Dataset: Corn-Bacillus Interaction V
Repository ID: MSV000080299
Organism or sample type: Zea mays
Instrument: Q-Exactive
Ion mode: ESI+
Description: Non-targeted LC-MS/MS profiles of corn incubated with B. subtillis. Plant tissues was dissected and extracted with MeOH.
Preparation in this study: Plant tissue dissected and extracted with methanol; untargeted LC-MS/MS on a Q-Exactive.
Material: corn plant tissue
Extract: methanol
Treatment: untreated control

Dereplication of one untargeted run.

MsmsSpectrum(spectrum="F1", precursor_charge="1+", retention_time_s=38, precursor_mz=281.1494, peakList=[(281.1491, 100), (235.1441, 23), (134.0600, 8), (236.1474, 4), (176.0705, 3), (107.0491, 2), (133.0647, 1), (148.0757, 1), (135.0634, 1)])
Tentative composition C14H21N2O4+. Class: Carboxylic acids and derivatives.
Peaks:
281.1491: C14H21N2O4+ (precursor)
235.1441: C13H19N2O2+ (CH2O2 lost)
176.0705: C10H10NO2+ (C4H11NO2 lost)
148.0757: C9H10NO+ (C5H11NO3 lost)
134.0600: C8H8NO+ (C6H13NO3 lost)
133.0647: C9H9O+ (C5H12N2O3 lost)
107.0491: C7H7O+ (C7H14N2O3 lost)

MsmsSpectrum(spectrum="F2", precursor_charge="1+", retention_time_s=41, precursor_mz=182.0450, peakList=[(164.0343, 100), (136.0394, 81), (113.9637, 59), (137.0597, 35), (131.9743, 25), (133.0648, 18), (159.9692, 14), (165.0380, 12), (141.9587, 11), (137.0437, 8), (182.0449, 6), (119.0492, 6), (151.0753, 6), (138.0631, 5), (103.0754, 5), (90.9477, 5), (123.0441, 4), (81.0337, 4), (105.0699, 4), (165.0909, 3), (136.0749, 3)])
Ion formula C8H8NO4+; adduct and structure open. Possibly formed in the source.
Peaks:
182.0449: C8H8NO4+ (precursor)
164.0343: C8H6NO3+ (H2O lost)
136.0394: C7H6NO2+ (CH2O2 lost)
123.0441: C7H7O2+ (CHNO2 lost)
81.0337: C5H5O+ (C3H3NO3 lost)

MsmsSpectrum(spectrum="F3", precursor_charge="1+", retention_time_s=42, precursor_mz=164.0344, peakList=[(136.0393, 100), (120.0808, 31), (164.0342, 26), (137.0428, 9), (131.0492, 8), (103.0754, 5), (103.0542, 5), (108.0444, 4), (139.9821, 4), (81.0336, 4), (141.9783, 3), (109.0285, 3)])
Ion formula C8H6NO3+; adduct and structure open. Possibly formed in the source.
Peaks:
164.0342: C8H6NO3+ (precursor)
136.0393: C7H6NO2+ (CO lost)
108.0444: C6H6NO+ (C2O2 lost)

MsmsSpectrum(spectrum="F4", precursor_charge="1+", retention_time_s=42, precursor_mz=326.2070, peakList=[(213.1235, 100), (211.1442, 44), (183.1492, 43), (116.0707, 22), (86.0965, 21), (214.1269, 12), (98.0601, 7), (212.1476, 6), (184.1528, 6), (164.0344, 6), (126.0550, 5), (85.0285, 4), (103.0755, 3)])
C16H28N3O4+; most likely C16H27N3O4 as [M+H]+. No structure assigned. Class: Polypeptides.
Structure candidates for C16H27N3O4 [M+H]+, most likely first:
0.47 Ile-Pro-Pro, CCC(C)C(N)C(=O)N1CCCC1C(=O)N1CCCC1C(=O)O
0.32 Leu-Pro-Pro, CC(C)CC(N)C(=O)N1CCCC1C(=O)N1CCCC1C(=O)O
0.21 none of these
Peaks:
213.1235: C10H17N2O3+ (C6H11NO lost)
211.1442: C11H19N2O2+ (C5H9NO2 lost)
183.1492: C10H19N2O+ (C6H9NO3 lost)
164.0344: C8H6NO3+ (C8H22N2O lost)
126.0550: C6H8NO2+
116.0707: C5H10NO2+
98.0601: C5H8NO+
86.0965: C5H12N+
85.0285: C4H5O2+

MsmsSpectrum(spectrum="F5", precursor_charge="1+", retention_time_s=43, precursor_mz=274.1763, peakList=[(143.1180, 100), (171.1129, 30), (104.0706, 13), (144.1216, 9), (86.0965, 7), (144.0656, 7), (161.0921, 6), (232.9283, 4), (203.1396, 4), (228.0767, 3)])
C12H24N3O4+; most likely C12H23N3O4 as [M+H]+. No structure assigned.
Peaks:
171.1129: C8H15N2O2+ (C4H9NO2 lost)
161.0921: C6H13N2O3+ (C6H11NO lost)
144.0656: C6H10NO3+ (C6H14N2O lost)
143.1180: C7H15N2O+ (C5H9NO3 lost)
104.0706: C4H10NO2+ (C8H14N2O2 lost)
86.0965: C5H12N+ (C7H12N2O4 lost)

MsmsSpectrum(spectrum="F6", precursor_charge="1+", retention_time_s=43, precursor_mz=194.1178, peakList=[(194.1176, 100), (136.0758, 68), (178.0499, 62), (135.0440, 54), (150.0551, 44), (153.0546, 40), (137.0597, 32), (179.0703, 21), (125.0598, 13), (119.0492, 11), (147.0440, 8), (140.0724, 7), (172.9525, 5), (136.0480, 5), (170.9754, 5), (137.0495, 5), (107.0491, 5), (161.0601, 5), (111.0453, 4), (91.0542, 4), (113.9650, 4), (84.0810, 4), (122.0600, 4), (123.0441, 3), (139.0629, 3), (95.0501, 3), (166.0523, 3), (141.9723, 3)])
Ion formula C11H16NO2+; adduct and structure open.
Peaks:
194.1176: C11H16NO2+ (precursor)
150.0551: C8H8NO2+ (C3H8 lost)
137.0597: C8H9O2+ (C3H7N lost)
136.0758: C8H10NO+ (C3H6O lost)
135.0440: C8H7O2+ (C3H9N lost)
125.0598: C7H9O2+ (C4H7N lost)
123.0441: C7H7O2+ (C4H9N lost)
122.0600: C7H8NO+ (C4H8O lost)
119.0492: C8H7O+ (C3H9NO lost)
107.0491: C7H7O+ (C4H9NO lost)
95.0501: C6H7O+ (C5H9NO lost)
91.0542: C7H7+ (C4H9NO2 lost)
84.0810: C5H10N+ (C6H6O2 lost)

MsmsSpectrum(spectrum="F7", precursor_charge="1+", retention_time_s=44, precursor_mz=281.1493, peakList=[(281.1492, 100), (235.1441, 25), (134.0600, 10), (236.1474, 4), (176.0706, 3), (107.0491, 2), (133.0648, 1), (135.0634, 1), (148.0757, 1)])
Tentative composition C14H21N2O4+. Class: Carboxylic acids and derivatives.
Structure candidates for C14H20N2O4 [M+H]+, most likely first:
0.17 CCC(C)C(N=Cc1c(CO)cnc(C)c1O)C(=O)O
0.03 Val-Tyr, CC(C)C(N)C(=O)NC(Cc1ccc(O)cc1)C(=O)O
0.80 none of these
Peaks:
281.1492: C14H21N2O4+ (precursor)
235.1441: C13H19N2O2+ (CH2O2 lost)
176.0706: C10H10NO2+ (C4H11NO2 lost)
148.0757: C9H10NO+ (C5H11NO3 lost)
134.0600: C8H8NO+ (C6H13NO3 lost)
133.0648: C9H9O+ (C5H12N2O3 lost)
107.0491: C7H7O+ (C7H14N2O3 lost)

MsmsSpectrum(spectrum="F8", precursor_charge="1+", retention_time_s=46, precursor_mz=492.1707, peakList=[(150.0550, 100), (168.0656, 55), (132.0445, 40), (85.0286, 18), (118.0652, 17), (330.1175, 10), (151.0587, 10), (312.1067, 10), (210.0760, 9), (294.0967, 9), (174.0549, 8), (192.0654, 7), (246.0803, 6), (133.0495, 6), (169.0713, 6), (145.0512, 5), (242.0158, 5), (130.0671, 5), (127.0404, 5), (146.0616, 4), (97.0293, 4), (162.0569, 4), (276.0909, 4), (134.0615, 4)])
C20H30NO13+; most likely C20H29NO13 as [M+H]+. No structure assigned.
Peaks:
330.1175: C14H20NO8+ (C6H10O5 lost)
312.1067: C14H18NO7+ (C6H12O6 lost)
294.0967: C14H16NO6+ (C6H14O7 lost)
210.0760: C10H12NO4+
192.0654: C10H10NO3+
174.0549: C10H8NO2+
168.0656: C8H10NO3+
150.0550: C8H8NO2+
132.0445: C8H6NO+
118.0652: C8H8N+
97.0293: C5H5O2+
85.0286: C4H5O2+

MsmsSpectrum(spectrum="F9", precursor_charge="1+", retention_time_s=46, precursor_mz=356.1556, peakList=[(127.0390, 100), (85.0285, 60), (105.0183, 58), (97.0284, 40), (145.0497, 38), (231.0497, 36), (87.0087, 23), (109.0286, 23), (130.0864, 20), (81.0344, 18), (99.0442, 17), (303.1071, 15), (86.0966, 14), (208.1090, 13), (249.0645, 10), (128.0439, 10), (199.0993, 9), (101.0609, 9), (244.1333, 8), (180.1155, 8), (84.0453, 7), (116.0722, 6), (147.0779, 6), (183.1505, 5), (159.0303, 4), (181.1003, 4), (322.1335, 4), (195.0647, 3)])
Ion formula C13H26NO10+; adduct and structure open.
Peaks:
303.1071: C13H19O8+ (2 H2O + NH3 lost)
208.1090: C12H16O3+•
145.0497: C6H9O4+
127.0390: C6H7O3+
109.0286: C6H5O2+
105.0183: C3H5O4+
99.0442: C5H7O2+
97.0284: C5H5O2+
87.0087: C3H3O3+
85.0285: C4H5O2+
81.0344: C5H5O+

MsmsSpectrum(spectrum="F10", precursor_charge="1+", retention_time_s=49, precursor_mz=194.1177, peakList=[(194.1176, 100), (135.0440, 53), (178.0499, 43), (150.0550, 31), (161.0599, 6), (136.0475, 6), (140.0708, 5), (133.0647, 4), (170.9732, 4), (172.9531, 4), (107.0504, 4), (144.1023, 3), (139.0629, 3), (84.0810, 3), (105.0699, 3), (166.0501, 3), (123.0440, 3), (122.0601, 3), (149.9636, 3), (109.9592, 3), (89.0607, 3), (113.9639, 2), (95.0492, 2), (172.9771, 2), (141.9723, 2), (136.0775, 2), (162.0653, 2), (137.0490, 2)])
Ion formula C11H16NO2+; adduct and structure open.
Peaks:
194.1176: C11H16NO2+ (precursor)
150.0550: C8H8NO2+ (C3H8 lost)
144.1023: C7H14NO2+ (C4H2 lost)
140.0708: C7H10NO2+ (C4H6 lost)
135.0440: C8H7O2+ (C3H9N lost)
133.0647: C9H9O+ (C2H7NO lost)
123.0440: C7H7O2+ (C4H9N lost)
122.0601: C7H8NO+ (C4H8O lost)
105.0699: C8H9+ (C3H7NO2 lost)
95.0492: C6H7O+ (C5H9NO lost)
84.0810: C5H10N+ (C6H6O2 lost)

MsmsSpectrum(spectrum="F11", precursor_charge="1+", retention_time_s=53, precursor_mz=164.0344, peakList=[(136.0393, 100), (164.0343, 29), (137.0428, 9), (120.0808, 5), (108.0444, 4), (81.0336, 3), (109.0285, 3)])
Ion formula C8H6NO3+; adduct and structure open.
Structure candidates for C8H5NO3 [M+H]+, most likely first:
0.13 6-hydroxy-1,3-benzoxazole-2-carbaldehyde, O=Cc1nc2ccc(O)cc2o1
0.12 5-hydroxy-1,3-benzoxazole-2-carbaldehyde, O=Cc1nc2cc(O)ccc2o1
0.75 none of these
Peaks:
164.0343: C8H6NO3+ (precursor)
136.0393: C7H6NO2+ (CO lost)

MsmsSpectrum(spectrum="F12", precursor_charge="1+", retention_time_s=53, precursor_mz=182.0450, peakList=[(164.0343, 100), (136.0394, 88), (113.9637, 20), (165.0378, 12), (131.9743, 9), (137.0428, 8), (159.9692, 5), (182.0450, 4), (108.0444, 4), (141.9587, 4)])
[M+H]+ of C8H7NO4. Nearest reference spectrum DIBOA, O=C1C(O)Oc2ccccc2N1O; the fit is partial, so an isomer is as likely. Class: Organoheterocyclic compounds > Benzoxazines.
Peaks:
182.0450: C8H8NO4+ (precursor)
164.0343: C8H6NO3+ (H2O lost)
136.0394: C7H6NO2+ (CH2O2 lost)
108.0444: C6H6NO+ (C2H2O3 lost)

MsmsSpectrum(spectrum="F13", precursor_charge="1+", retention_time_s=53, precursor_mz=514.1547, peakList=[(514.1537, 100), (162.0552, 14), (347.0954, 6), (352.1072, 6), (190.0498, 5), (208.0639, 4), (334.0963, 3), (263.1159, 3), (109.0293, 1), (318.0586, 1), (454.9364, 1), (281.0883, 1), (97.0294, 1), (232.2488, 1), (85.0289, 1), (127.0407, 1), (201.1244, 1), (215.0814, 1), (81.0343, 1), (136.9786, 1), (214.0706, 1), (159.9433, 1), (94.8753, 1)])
Ion formula C22H28NO13+; adduct and structure open.
Peaks:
514.1537: C22H28NO13+ (precursor)
263.1159: C14H17NO4+•
214.0706: C9H12NO5+
190.0498: C10H8NO3+
162.0552: C9H8NO2+
109.0293: C6H5O2+
97.0294: C5H5O2+
85.0289: C4H5O2+
81.0343: C5H5O+

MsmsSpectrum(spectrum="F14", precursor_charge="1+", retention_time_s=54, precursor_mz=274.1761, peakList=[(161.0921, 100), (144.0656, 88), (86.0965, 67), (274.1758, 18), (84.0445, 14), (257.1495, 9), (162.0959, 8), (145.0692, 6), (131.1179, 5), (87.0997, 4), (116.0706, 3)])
C12H24N3O4+; most likely C12H23N3O4 as [M+H]+. No structure assigned. Class: Carboxylic acids and derivatives.
Structure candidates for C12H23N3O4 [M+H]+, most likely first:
0.13 COC(=O)C(CCC(N)=O)NC(=O)C(N)CC(C)C (in silico)
0.05 CCC(C)C(N)C(=O)NC(CCC(N)=O)C(=O)OC (in silico)
0.82 none of these
Peaks:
274.1758: C12H24N3O4+ (precursor)
257.1495: C12H21N2O4+ (NH3 lost)
161.0921: C6H13N2O3+ (C6H11NO lost)
144.0656: C6H10NO3+ (C6H14N2O lost)
131.1179: C6H15N2O+ (C6H9NO3 lost)
86.0965: C5H12N+ (C7H12N2O4 lost)
84.0445: C4H6NO+ (C8H18N2O3 lost)

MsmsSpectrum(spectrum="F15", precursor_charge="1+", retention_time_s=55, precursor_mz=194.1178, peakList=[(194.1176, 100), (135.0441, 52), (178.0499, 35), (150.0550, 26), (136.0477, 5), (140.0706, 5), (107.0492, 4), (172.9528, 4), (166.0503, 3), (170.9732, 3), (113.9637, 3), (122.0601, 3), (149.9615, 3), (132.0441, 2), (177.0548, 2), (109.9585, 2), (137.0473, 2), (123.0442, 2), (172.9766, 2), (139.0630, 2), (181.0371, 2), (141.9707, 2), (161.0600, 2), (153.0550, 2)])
Ion formula C11H16NO2+; adduct and structure open.
Peaks:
194.1176: C11H16NO2+ (precursor)
150.0550: C8H8NO2+ (C3H8 lost)
140.0706: C7H10NO2+ (C4H6 lost)
135.0441: C8H7O2+ (C3H9N lost)
132.0441: C8H6NO+ (C3H10O lost)
122.0601: C7H8NO+ (C4H8O lost)
107.0492: C7H7O+ (C4H9NO lost)

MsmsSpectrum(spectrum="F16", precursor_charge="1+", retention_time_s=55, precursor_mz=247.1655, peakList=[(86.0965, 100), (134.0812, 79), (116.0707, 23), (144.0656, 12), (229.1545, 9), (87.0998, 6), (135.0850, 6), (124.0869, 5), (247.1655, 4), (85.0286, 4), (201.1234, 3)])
C11H23N2O4+; most likely C11H22N2O4 as [M+H]+. No structure assigned. Class: Carboxylic acids and derivatives.
Structure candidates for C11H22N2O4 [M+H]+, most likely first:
0.10 CCC(C)C(N)C(=O)NC(C(=O)OC)C(C)O (in silico)
0.90 none of these
Peaks:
247.1655: C11H23N2O4+ (precursor)
229.1545: C11H21N2O3+ (H2O lost)
144.0656: C6H10NO3+ (C5H13NO lost)
134.0812: C5H12NO3+ (C6H11NO lost)
116.0707: C5H10NO2+ (C6H13NO2 lost)
86.0965: C5H12N+ (C6H11NO4 lost)
85.0286: C4H5O2+ (C7H18N2O2 lost)

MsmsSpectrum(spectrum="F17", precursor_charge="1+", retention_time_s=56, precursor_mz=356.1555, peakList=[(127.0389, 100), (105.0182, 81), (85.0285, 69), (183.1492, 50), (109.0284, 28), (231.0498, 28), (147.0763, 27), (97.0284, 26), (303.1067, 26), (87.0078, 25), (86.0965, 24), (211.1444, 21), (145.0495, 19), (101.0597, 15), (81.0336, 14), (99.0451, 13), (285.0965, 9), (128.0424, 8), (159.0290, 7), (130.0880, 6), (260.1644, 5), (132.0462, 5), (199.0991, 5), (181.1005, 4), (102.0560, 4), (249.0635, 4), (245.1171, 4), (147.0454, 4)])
Ion formula C13H26NO10+; adduct and structure open.
Peaks:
303.1067: C13H19O8+ (2 H2O + NH3 lost)
285.0965: C13H17O7+ (H9NO3 lost)
159.0290: C6H7O5+ (C7H19NO5 lost)
145.0495: C6H9O4+
127.0389: C6H7O3+
109.0284: C6H5O2+
105.0182: C3H5O4+
101.0597: C5H9O2+
97.0284: C5H5O2+
87.0078: C3H3O3+
85.0285: C4H5O2+
81.0336: C5H5O+

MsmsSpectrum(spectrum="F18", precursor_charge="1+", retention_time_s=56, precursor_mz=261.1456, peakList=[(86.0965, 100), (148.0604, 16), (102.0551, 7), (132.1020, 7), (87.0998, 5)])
[M+H]+ of Leu-Glu (C11H20N2O5); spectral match. CC(C)CC(N)C(=O)NC(CCC(=O)O)C(=O)O Alternative with the same formula: Isoleucylglutamate (CCC(C)C(N)C(=O)NC(CCC(=O)O)C(=O)O). Compound class: Organic acids and derivatives / Carboxylic acids and derivatives.
Peaks:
148.0604: C5H10NO4+ (C6H11NO lost)
102.0551: C4H8NO2+ (C7H13NO3 lost)
86.0965: C5H12N+ (C6H9NO5 lost)

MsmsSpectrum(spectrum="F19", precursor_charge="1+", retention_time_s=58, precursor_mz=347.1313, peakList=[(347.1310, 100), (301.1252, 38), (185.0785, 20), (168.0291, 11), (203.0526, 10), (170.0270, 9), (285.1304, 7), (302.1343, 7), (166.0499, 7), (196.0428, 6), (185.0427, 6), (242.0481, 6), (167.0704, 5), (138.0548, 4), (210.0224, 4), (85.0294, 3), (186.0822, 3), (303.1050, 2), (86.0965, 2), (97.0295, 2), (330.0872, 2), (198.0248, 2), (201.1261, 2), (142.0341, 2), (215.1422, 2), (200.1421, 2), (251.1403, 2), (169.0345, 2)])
C13H24NaO9+; most likely C13H24O9 as [M+Na]+. No structure assigned.
Peaks:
347.1310: C13H24NaO9+ (precursor)
303.1050: C11H20NaO8+ (C2H4O lost)
301.1252: C12H22NaO7+ (CH2O2 lost)
285.1304: C12H22NaO6+ (CH2O3 lost)
203.0526: C6H12NaO6+ (C7H12O3 lost)
185.0785: C7H14NaO4+ (C6H10O5 lost)
185.0427: C6H10NaO5+ (C7H14O4 lost)
167.0704: C9H11O3+ (C4H13NaO6 lost)
85.0294: C4H5O2+

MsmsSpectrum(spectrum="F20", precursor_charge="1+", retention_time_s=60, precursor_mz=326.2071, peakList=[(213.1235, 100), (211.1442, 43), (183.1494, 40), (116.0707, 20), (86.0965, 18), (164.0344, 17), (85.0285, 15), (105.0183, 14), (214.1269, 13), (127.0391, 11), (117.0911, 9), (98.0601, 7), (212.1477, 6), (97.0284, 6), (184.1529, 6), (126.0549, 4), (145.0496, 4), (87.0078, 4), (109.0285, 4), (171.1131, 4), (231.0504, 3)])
C16H28N3O4+; most likely C16H27N3O4 as [M+H]+. No structure assigned. Class: Polypeptides.
Structure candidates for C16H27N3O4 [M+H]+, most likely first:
0.24 Ile-Pro-Pro, CCC(C)C(N)C(=O)N1CCCC1C(=O)N1CCCC1C(=O)O
0.21 Leu-Pro-Pro, CC(C)CC(N)C(=O)N1CCCC1C(=O)N1CCCC1C(=O)O
0.55 none of these
Peaks:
213.1235: C10H17N2O3+ (C6H11NO lost)
211.1442: C11H19N2O2+ (C5H9NO2 lost)
183.1494: C10H19N2O+ (C6H9NO3 lost)
164.0344: C8H6NO3+ (C8H22N2O lost)
145.0496: C6H9O4+ (C10H19N3 lost)
127.0391: C6H7O3+ (C10H21N3O lost)
126.0549: C6H8NO2+
117.0911: C6H13O2+
116.0707: C5H10NO2+
105.0183: C3H5O4+
98.0601: C5H8NO+
97.0284: C5H5O2+
86.0965: C5H12N+
85.0285: C4H5O2+
